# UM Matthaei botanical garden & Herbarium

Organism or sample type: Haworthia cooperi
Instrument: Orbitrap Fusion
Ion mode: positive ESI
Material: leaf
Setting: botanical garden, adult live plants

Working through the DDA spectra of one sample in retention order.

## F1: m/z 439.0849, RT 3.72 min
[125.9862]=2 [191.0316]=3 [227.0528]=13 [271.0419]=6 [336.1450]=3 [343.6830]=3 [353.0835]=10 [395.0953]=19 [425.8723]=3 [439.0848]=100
Likely formula C17H20O12 ([M+Na]+, ion C17H20NaO12+).
Peak assignments: m/z 191.0316 C8H8NaO4+ | m/z 227.0528 C8H12NaO6+ | m/z 271.0419 C9H12NaO8+ | m/z 353.0835 C14H18NaO9+ | m/z 395.0953 C16H20NaO10+ | m/z 439.0848 precursor

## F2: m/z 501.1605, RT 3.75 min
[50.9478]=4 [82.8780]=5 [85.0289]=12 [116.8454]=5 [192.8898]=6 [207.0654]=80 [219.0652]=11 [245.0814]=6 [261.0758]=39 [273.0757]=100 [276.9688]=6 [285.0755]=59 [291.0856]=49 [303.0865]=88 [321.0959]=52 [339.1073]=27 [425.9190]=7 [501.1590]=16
Composition C22H29O13+; not identified further.
Peak assignments: m/z 85.0289 C4H5O2+ | m/z 207.0654 C11H11O4+ | m/z 219.0652 C12H11O4+ | m/z 245.0814 C14H13O4+ | m/z 261.0758 C14H13O5+ | m/z 273.0757 C15H13O5+ | m/z 291.0856 C15H15O6+ | m/z 303.0865 C16H15O6+ | m/z 321.0959 C16H17O7+ | m/z 339.1073 C16H19O8+ | m/z 501.1590 precursor

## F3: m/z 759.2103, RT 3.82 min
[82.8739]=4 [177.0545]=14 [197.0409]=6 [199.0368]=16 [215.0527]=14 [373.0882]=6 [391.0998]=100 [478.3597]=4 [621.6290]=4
Composition C34H40NaO18+; not identified further.
Peak assignments: m/z 177.0545 C10H9O3+ | m/z 199.0368 C10H8NaO3+ | m/z 215.0527 C7H12NaO6+ | m/z 391.0998 C17H20NaO9+

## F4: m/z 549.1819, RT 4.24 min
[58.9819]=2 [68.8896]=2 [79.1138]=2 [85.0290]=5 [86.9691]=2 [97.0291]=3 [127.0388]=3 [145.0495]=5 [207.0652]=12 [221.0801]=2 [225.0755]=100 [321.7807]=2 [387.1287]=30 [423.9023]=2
Composition C23H33O15+; not identified further.
Peak assignments: m/z 85.0290 C4H5O2+ | m/z 145.0495 C6H9O4+ | m/z 207.0652 C11H11O4+ | m/z 225.0755 C11H13O5+ | m/z 387.1287 C17H23O10+

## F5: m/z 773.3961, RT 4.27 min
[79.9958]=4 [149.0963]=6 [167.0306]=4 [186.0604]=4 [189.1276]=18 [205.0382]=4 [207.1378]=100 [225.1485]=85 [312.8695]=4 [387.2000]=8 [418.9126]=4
Composition C38H61O16+; not identified further.
Peak assignments: m/z 149.0963 C10H13O+ | m/z 189.1276 C13H17O+ | m/z 207.1378 C13H19O2+ | m/z 225.1485 C13H21O3+ | m/z 387.2000 C19H31O8+

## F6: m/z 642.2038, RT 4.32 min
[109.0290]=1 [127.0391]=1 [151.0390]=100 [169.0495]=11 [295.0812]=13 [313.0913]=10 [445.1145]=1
Likely formula C28H32O16 ([M+NH4]+, ion C28H36NO16+).
Ranked candidates for C28H32O16 [M+NH4]+: COc1cc2ccc1OC1OC(COC(=O)c3ccc(c(OC)c3)OC3OC(COC2=O)C(O)C(O)C3O)C(O)C(O)C1O 0.37 | not listed 0.63
Peak assignments: m/z 151.0390 C8H7O3+ | m/z 169.0495 C8H9O4+ | m/z 295.0812 C14H15O7+ | m/z 313.0913 C14H17O8+

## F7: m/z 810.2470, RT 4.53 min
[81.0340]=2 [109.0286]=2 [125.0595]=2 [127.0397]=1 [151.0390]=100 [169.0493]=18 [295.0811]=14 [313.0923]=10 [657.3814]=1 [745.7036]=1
Likely formula C36H40O20 ([M+NH4]+, ion C36H44NO20+). Likely class: Tannins.
Ranked candidates for C36H40O20 [M+NH4]+: COc1cc(C(=O)OCC2OC(Oc3ccc(C(=O)OCC4OC(Oc5ccc(C(=O)O)cc5OC)C(O)C(O)C4O)cc3OC)C(O)C(O)C2O)ccc1O (in silico) 0.10 | not listed 0.90
Peak assignments: m/z 151.0390 C8H7O3+ | m/z 169.0493 C8H9O4+ | m/z 295.0811 C14H15O7+ | m/z 313.0923 C14H17O8+

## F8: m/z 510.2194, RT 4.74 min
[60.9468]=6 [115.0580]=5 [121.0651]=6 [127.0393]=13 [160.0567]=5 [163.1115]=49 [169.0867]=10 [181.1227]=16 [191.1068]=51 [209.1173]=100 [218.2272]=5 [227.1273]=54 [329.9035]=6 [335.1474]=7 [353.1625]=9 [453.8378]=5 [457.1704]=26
Likely formula C21H32O13 ([M+NH4]+, ion C21H36NO13+).
Peak assignments: m/z 121.0651 C8H9O+ | m/z 127.0393 C6H7O3+ | m/z 163.1115 C11H15O+ | m/z 169.0867 C9H13O3+ | m/z 181.1227 C11H17O2+ | m/z 191.1068 C12H15O2+ | m/z 209.1173 C12H17O3+ | m/z 227.1273 C12H19O4+ | m/z 457.1704 C21H29O11+

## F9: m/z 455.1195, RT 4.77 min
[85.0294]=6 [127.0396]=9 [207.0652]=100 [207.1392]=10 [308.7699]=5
Composition C20H23O12+; not identified further.
Peak assignments: m/z 85.0294 C4H5O2+ | m/z 127.0396 C6H7O3+ | m/z 207.0652 C11H11O4+ | m/z 207.1392 C13H19O2+

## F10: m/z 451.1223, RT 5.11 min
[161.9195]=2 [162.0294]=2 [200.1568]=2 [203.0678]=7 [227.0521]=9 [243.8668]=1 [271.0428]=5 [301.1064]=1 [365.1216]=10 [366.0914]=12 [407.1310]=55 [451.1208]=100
Likely formula C19H24O11 ([M+Na]+, ion C19H24NaO11+). Likely class: Organooxygen compounds.
Peak assignments: m/z 203.0678 C10H12NaO3+ | m/z 227.0521 C8H12NaO6+ | m/z 271.0428 C9H12NaO8+ | m/z 365.1216 C16H22NaO8+ | m/z 366.0914 C15H19NaO9+• | m/z 407.1310 C18H24NaO9+ | m/z 451.1208 precursor

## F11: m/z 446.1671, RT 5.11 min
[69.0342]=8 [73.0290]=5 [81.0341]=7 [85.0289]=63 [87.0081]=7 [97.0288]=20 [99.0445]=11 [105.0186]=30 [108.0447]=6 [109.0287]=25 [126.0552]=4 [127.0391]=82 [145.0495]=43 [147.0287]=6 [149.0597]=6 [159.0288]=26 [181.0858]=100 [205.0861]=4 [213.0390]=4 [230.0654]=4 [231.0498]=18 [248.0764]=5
Likely formula C19H24O11 ([M+NH4]+, ion C19H28NO11+). Likely class: Organooxygen compounds.
Ranked candidates for C19H24O11 [M+NH4]+: C=CCc1cc(OC)c(O)c(OC2OC(COC(=O)CC(=O)O)C(O)C(O)C2O)c1 (in silico) 0.11 | not listed 0.89
Peak assignments: m/z 69.0342 C4H5O+ | m/z 73.0290 C3H5O2+ | m/z 81.0341 C5H5O+ | m/z 85.0289 C4H5O2+ | m/z 87.0081 C3H3O3+ | m/z 97.0288 C5H5O2+ | m/z 99.0445 C5H7O2+ | m/z 105.0186 C3H5O4+ | m/z 109.0287 C6H5O2+ | m/z 127.0391 C6H7O3+ | m/z 145.0495 C6H9O4+ | m/z 147.0287 C5H7O5+ | m/z 149.0597 C9H9O2+ | m/z 159.0288 C6H7O5+ | m/z 181.0858 C10H13O3+ | m/z 205.0861 C12H13O3+ | m/z 213.0390 C9H9O6+ | m/z 230.0654 C9H12NO6+ | m/z 231.0498 C9H11O7+ | m/z 248.0764 C9H14NO7+

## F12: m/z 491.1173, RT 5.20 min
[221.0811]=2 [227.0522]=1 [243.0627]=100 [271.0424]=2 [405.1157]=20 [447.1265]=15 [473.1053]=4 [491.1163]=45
Likely formula C21H24O12 ([M+Na]+, ion C21H24NaO12+).
Peak assignments: m/z 243.0627 C12H12NaO4+ | m/z 405.1157 C18H22NaO9+ | m/z 447.1265 C20H24NaO10+ | m/z 473.1053 C21H22NaO11+ | m/z 491.1163 precursor

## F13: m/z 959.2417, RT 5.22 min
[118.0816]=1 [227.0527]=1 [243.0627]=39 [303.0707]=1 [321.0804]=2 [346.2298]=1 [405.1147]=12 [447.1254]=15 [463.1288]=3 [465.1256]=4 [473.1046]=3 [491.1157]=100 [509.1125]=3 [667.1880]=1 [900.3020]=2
Likely formula C21H24O12 ([2M+Na]+, ion C42H48NaO24+). This ion alone may not settle the call.
Peak assignments: m/z 243.0627 C12H12NaO4+ | m/z 405.1147 C18H22NaO9+ | m/z 491.1157 C21H24NaO12+

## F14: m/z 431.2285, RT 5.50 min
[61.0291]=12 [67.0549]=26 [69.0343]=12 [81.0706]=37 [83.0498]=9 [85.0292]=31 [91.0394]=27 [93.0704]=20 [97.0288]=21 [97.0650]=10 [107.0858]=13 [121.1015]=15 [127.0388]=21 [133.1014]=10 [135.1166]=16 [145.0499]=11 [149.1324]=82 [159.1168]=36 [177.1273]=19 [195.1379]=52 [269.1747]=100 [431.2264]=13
Composition C21H35O9+; not identified further.
Peak assignments: m/z 61.0291 C2H5O2+ | m/z 67.0549 C5H7+ | m/z 69.0343 C4H5O+ | m/z 81.0706 C6H9+ | m/z 83.0498 C5H7O+ | m/z 85.0292 C4H5O2+ | m/z 91.0394 C3H7O3+ | m/z 93.0704 C7H9+ | m/z 97.0288 C5H5O2+ | m/z 97.0650 C6H9O+ | m/z 107.0858 C8H11+ | m/z 121.1015 C9H13+ | m/z 127.0388 C6H7O3+ | m/z 133.1014 C10H13+ | m/z 135.1166 C10H15+ | m/z 145.0499 C6H9O4+ | m/z 149.1324 C11H17+ | m/z 159.1168 C12H15+ | m/z 177.1273 C12H17O+ | m/z 195.1379 C12H19O2+ | m/z 269.1747 C15H25O4+ | m/z 431.2264 precursor

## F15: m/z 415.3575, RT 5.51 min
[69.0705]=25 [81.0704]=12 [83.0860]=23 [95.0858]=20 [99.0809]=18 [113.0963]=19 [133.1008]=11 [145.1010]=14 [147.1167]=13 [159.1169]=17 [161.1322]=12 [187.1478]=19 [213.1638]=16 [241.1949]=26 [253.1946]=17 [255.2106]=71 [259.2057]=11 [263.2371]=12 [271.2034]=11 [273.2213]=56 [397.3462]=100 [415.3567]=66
Composition C28H47O2+; not identified further. Likely class: Steroids and steroid derivatives.
Peak assignments: m/z 69.0705 C5H9+ | m/z 81.0704 C6H9+ | m/z 83.0860 C6H11+ | m/z 95.0858 C7H11+ | m/z 99.0809 C6H11O+ | m/z 113.0963 C7H13O+ | m/z 133.1008 C10H13+ | m/z 145.1010 C11H13+ | m/z 147.1167 C11H15+ | m/z 159.1169 C12H15+ | m/z 161.1322 C12H17+ | m/z 187.1478 C14H19+ | m/z 213.1638 C16H21+ | m/z 241.1949 C18H25+ | m/z 255.2106 C19H27+ | m/z 259.2057 C18H27O+ | m/z 263.2371 C18H31O+ | m/z 273.2213 C19H29O+ | m/z 397.3462 C28H45O+ | m/z 415.3567 precursor

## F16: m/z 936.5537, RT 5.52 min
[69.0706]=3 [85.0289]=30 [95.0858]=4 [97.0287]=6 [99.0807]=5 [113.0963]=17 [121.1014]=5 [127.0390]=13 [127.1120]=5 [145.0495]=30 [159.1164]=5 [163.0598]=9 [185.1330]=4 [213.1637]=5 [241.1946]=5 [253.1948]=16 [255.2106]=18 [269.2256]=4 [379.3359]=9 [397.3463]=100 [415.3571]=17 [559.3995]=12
Likely formula C46H78O18 ([M+NH4]+, ion C46H82NO18+). Likely class: Steroids and steroid derivatives.
Peak assignments: m/z 85.0289 C4H5O2+ | m/z 97.0287 C5H5O2+ | m/z 99.0807 C6H11O+ | m/z 113.0963 C7H13O+ | m/z 121.1014 C9H13+ | m/z 127.0390 C6H7O3+ | m/z 127.1120 C8H15O+ | m/z 145.0495 C6H9O4+ | m/z 159.1164 C12H15+ | m/z 163.0598 C6H11O5+ | m/z 185.1330 C14H17+ | m/z 213.1637 C16H21+ | m/z 241.1946 C18H25+ | m/z 253.1948 C19H25+ | m/z 255.2106 C19H27+ | m/z 269.2256 C20H29+ | m/z 379.3359 C28H43+ | m/z 397.3463 C28H45O+ | m/z 415.3571 C28H47O2+ | m/z 559.3995 C34H55O6+

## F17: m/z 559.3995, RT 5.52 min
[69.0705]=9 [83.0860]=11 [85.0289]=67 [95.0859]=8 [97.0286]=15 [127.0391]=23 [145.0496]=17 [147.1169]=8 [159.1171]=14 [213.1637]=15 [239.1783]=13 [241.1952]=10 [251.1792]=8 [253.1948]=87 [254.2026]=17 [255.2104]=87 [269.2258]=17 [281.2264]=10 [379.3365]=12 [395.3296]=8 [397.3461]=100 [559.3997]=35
Composition C34H55O6+; not identified further.
Peak assignments: m/z 69.0705 C5H9+ | m/z 83.0860 C6H11+ | m/z 85.0289 C4H5O2+ | m/z 95.0859 C7H11+ | m/z 97.0286 C5H5O2+ | m/z 127.0391 C6H7O3+ | m/z 145.0496 C6H9O4+ | m/z 147.1169 C11H15+ | m/z 159.1171 C12H15+ | m/z 213.1637 C16H21+ | m/z 241.1952 C18H25+ | m/z 251.1792 C19H23+ | m/z 253.1948 C19H25+ | m/z 254.2026 C19H26+• | m/z 255.2104 C19H27+ | m/z 269.2258 C20H29+ | m/z 281.2264 C21H29+ | m/z 379.3365 C28H43+ | m/z 395.3296 C28H43O+ | m/z 397.3461 C28H45O+ | m/z 559.3997 precursor

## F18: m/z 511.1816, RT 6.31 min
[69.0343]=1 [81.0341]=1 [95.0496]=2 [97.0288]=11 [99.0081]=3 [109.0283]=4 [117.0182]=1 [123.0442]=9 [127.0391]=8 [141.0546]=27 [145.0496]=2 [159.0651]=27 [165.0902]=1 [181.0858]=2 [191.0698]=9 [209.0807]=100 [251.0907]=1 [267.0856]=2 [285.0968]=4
Best ion formula, uncertain: C24H31O12+.
Peak assignments: m/z 97.0288 C5H5O2+ | m/z 109.0283 C6H5O2+ | m/z 123.0442 C7H7O2+ | m/z 127.0391 C6H7O3+ | m/z 141.0546 C7H9O3+ | m/z 159.0651 C7H11O4+ | m/z 191.0698 C11H11O3+ | m/z 209.0807 C11H13O4+
